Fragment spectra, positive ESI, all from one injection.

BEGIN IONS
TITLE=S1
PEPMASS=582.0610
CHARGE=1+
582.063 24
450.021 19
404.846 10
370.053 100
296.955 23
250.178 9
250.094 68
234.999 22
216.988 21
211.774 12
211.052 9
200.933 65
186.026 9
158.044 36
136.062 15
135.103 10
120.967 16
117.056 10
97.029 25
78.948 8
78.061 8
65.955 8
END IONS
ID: Adenosine 5'-diphosphoribose, Nc1ncnc2c1ncn2C1OC(COP(=O)(O)OP(=O)(O)OCC2OC(O)C(O)C2O)C(O)C1O or a close isomer (C15H23N5O14P2, [M+Na]+). Class: Purine nucleotides. Confidence 0.95. RT 1.0 min. Energy setting: 35.
Assigned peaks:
  97.029 C5H5O2+
  135.103 C6H15O3+
  158.044 C5H5N5Na+
  186.026 C3H8NO8+
  216.988 C5H7NaO6P+
  450.021 C10H15N5NaO10P2+
  582.063 C15H23N5NaO14P2+ precursor
Structure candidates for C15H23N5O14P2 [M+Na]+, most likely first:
  Adenosine 5'-diphosphoribose, Nc1ncnc2c1ncn2C1OC(COP(=O)(O)OP(=O)(O)OCC2OC(O)C(O)C2O)C(O)C1O (42%)
  other (58%)

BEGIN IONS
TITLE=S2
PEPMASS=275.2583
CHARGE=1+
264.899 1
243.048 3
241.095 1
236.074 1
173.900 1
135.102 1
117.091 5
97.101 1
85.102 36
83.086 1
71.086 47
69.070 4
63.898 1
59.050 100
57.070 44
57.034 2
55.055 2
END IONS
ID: Ion C16H35O3+, likely [M+H]+ of C16H34O3; structure open. Confidence 0.99. RT 1.0 min. Energy setting: 35.
Assigned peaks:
  57.070 C4H9+
  59.050 C3H7O+
  71.086 C5H11+
  85.102 C6H13+
  117.091 C6H13O2+
Structure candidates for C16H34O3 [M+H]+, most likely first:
  1-(1-decoxypropan-2-yloxy)propan-2-ol, CCCCCCCCCCOCC(C)OCC(C)O (11%)
  CC(C)CCCC(C)CCOCC(C)OCC(C)O (in silico) (8%)
  other (81%)

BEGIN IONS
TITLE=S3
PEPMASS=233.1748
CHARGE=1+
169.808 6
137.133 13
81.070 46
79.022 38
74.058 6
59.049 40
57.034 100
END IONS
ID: Ion formula C12H25O4+; adduct and structure open. Confidence 0.98. RT 1.0 min. Energy setting: 35.
Assigned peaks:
  57.034 C3H5O+
  59.049 C3H7O+
  81.070 C6H9+
  137.133 C10H17+
Structure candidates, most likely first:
  C=CCOCC(C)OCC(C)OCC(C)O as [M+H]+ (5%)
  Tetrapropylene glycol, CC(O)COC(C)COC(C)COC(C)CO as [M+H-H2O]+ (5%)
  other (90%)

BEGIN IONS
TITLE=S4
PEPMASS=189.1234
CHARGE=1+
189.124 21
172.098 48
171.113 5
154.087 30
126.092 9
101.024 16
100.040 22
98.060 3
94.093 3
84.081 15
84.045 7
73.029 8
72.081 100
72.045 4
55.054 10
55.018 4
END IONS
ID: [M+H]+ of C8H16N2O3; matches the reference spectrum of NCCCCNC(=O)CCC(=O)O. RT 1.1 min. Energy setting: 35.
Assigned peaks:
  55.018 C3H3O+
  55.054 C4H7+
  72.045 C3H6NO+
  72.081 C4H10N+ from *CCCCN
  73.029 C3H5O2+
  84.045 C4H6NO+
  98.060 C5H8NO+
  100.040 C4H6NO2+
  101.024 C4H5O3+ from *C(=O)CCC(=O)O
  126.092 C7H12NO+
  154.087 C8H12NO2+
  172.098 C8H14NO3+
  189.124 C8H17N2O3+ precursor

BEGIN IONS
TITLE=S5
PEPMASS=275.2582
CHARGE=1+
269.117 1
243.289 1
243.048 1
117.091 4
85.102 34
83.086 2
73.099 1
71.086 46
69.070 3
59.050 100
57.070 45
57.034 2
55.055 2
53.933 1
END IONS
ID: Ion C16H35O3+, likely [M+H]+ of C16H34O3; structure open. Confidence 0.99. RT 1.1 min. Energy setting: 35.
Assigned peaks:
  57.070 C4H9+
  59.050 C3H7O+
  71.086 C5H11+
  85.102 C6H13+
  117.091 C6H13O2+
Structure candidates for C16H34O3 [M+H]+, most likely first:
  1-(1-decoxypropan-2-yloxy)propan-2-ol, CCCCCCCCCCOCC(C)OCC(C)O (11%)
  CC(C)CCCC(C)CCOCC(C)OCC(C)O (in silico) (8%)
  other (81%)

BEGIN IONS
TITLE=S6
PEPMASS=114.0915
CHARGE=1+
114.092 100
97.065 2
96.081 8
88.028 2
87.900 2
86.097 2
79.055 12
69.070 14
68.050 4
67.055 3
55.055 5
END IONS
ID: Ion formula C6H12NO+; adduct and structure open. Confidence 1.00. RT 1.0 min. Energy setting: 35.
Assigned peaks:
  55.055 C4H7+
  67.055 C5H7+
  68.050 C4H6N+
  69.070 C5H9+
  79.055 C6H7+
  86.097 C5H12N+
  96.081 C6H10N+
  97.065 C6H9O+
  114.092 C6H12NO+ precursor

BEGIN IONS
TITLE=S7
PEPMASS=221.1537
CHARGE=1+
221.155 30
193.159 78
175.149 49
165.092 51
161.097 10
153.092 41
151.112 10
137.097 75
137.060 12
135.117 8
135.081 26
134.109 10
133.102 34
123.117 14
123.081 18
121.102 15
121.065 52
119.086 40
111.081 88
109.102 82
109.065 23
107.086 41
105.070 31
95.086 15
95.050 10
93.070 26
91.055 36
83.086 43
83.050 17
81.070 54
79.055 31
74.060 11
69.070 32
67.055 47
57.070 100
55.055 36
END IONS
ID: Ion formula C14H21O2+; adduct and structure open. Confidence 1.00. RT 1.0 min. Energy setting: 35.
Assigned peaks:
  55.055 C4H7+
  57.070 C4H9+
  67.055 C5H7+
  69.070 C5H9+
  79.055 C6H7+
  81.070 C6H9+
  83.050 C5H7O+
  83.086 C6H11+
  91.055 C7H7+
  93.070 C7H9+
  95.050 C6H7O+
  95.086 C7H11+
  105.070 C8H9+
  107.086 C8H11+
  109.065 C7H9O+
  109.102 C8H13+
  111.081 C7H11O+
  119.086 C9H11+
  121.065 C8H9O+
  121.102 C9H13+
  123.081 C8H11O+
  123.117 C9H15+
  133.102 C10H13+
  134.109 C10H14+•
  135.081 C9H11O+
  135.117 C10H15+
  137.060 C8H9O2+
  137.097 C9H13O+
  151.112 C10H15O+
  153.092 C9H13O2+
  161.097 C11H13O+
  165.092 C10H13O2+
  175.149 C13H19+
  193.159 C13H21O+
  221.155 C14H21O2+ precursor

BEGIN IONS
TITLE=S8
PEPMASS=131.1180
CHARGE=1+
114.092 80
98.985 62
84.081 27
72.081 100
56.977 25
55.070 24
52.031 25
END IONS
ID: Ion C6H15N2O+, likely [M+H]+ of C6H14N2O; structure open. Confidence 0.93. RT 1.1 min. Energy setting: 35.
Assigned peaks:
  72.081 C4H10N+
  84.081 C5H10N+
  114.092 C6H12NO+
Structure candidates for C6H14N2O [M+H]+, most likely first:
  NCCCCNCC=O (in silico) (14%)
  N-acetylputrescine, CC(=O)NCCCCN (10%)
  other (76%)

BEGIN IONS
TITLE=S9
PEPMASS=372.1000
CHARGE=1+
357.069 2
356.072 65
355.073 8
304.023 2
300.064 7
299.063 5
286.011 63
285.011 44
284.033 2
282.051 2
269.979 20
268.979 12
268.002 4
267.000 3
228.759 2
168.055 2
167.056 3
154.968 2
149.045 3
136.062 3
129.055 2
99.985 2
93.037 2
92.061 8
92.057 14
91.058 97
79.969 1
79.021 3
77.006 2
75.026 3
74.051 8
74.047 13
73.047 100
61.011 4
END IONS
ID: Unassigned. RT 1.0 min. Energy setting: 35.

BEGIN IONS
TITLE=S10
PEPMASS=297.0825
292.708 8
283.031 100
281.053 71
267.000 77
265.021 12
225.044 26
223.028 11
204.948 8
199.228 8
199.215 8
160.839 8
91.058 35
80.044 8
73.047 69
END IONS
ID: No confident match or formula. RT 1.0 min. Energy setting: 35.

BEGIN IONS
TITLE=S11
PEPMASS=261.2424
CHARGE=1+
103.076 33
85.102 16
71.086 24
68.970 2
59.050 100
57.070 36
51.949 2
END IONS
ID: Ion C15H33O3+, likely [M+H]+ of C15H32O3; structure open. Class: Organooxygen compounds. Confidence 0.97. RT 1.0 min. Energy setting: 35.
Assigned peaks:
  57.070 C4H9+
  59.050 C3H7O+
  71.086 C5H11+
  85.102 C6H13+
  103.076 C5H11O2+
Structure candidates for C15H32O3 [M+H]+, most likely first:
  1-[2-(2-methoxyethoxy)ethoxy]decane, CCCCCCCCCCOCCOCCOC (45%)
  other (55%)

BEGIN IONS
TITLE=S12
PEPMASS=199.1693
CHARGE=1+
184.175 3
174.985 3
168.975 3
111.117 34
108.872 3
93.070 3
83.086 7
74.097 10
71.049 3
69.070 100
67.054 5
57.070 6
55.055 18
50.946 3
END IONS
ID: Ion formula C12H23O2+; adduct and structure open. Confidence 1.00. RT 1.0 min. Energy setting: 35.
Assigned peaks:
  55.055 C4H7+
  57.070 C4H9+
  67.054 C5H7+
  69.070 C5H9+
  83.086 C6H11+
  111.117 C8H15+

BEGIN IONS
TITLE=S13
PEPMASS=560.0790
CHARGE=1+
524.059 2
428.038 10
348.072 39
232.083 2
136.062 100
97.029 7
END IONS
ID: Adenosine 5'-diphosphoribose, Nc1ncnc2c1ncn2C1OC(COP(=O)(O)OP(=O)(O)OCC(O)C(O)C(O)C=O)C(O)C1O or a close isomer (C15H23N5O14P2, [M+H]+). Class: Purine nucleotides. Confidence 1.00. RT 1.0 min. Energy setting: 35.
Assigned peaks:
  97.029 C5H5O2+
  136.062 C5H6N5+
  428.038 C10H16N5O10P2+
Structure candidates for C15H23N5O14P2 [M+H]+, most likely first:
  Adenosine 5'-diphosphoribose, Nc1ncnc2c1ncn2C1OC(COP(=O)(O)OP(=O)(O)OCC2OC(O)C(O)C2O)C(O)C1O (13%)
  other (87%)

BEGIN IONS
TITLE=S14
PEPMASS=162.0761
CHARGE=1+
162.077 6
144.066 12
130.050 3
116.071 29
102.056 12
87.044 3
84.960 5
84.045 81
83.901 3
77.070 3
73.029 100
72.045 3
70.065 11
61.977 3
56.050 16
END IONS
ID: Ion formula C6H12NO4+; adduct and structure open. Confidence 0.99. RT 1.1 min. Energy setting: 35.
Assigned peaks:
  56.050 C3H6N+
  70.065 C4H8N+
  73.029 C3H5O2+
  84.045 C4H6NO+
  102.056 C4H8NO2+
  116.071 C5H10NO2+
  144.066 C6H10NO3+
  162.077 C6H12NO4+ precursor

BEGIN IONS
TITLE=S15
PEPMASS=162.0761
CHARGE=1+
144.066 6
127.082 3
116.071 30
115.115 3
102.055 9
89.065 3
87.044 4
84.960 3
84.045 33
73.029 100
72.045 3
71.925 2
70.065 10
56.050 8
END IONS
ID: Ion formula C6H12NO4+; adduct and structure open. Confidence 0.99. RT 1.0 min. Energy setting: 35.
Assigned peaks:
  56.050 C3H6N+
  70.065 C4H8N+
  73.029 C3H5O2+
  84.045 C4H6NO+
  102.055 C4H8NO2+
  116.071 C5H10NO2+
  144.066 C6H10NO3+

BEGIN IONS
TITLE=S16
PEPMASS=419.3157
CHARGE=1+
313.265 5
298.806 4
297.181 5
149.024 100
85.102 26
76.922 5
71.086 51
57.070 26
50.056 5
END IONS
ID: Formula only (level 4): C26H42O4, [M+H]+. RT 1.0 min. Energy setting: 35.
Assigned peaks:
  57.070 C4H9+
  71.086 C5H11+
  85.102 C6H13+
  149.024 C8H5O3+

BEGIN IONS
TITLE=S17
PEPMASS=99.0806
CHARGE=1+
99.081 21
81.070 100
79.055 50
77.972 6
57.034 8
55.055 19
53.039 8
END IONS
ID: Ion C6H11O+, likely [M+H]+ of C6H10O; structure open. Confidence 0.78. RT 1.1 min. Energy setting: 35.
Assigned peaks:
  53.039 C4H5+
  55.055 C4H7+
  57.034 C3H5O+
  81.070 C6H9+
  99.081 C6H11O+ precursor
Structure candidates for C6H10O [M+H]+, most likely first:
  Cyclohexanone, O=C1CCCCC1 (21%)
  3-methylcyclopentanone, CC1CCC(=O)C1 (8%)
  4-hexen-3-one, CC=CC(=O)CC (7%)
  other (64%)

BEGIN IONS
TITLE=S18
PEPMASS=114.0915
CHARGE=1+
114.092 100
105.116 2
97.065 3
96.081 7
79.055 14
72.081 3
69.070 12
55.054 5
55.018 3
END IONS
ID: Ion formula C6H12NO+; adduct and structure open. Confidence 1.00. RT 1.1 min. Energy setting: 35.
Assigned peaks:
  55.018 C3H3O+
  55.054 C4H7+
  69.070 C5H9+
  72.081 C4H10N+
  79.055 C6H7+
  96.081 C6H10N+
  97.065 C6H9O+
  114.092 C6H12NO+ precursor

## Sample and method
Organism: Vibrio cholerae
MS platform: Thermo Fusion Orbitrap
Sample: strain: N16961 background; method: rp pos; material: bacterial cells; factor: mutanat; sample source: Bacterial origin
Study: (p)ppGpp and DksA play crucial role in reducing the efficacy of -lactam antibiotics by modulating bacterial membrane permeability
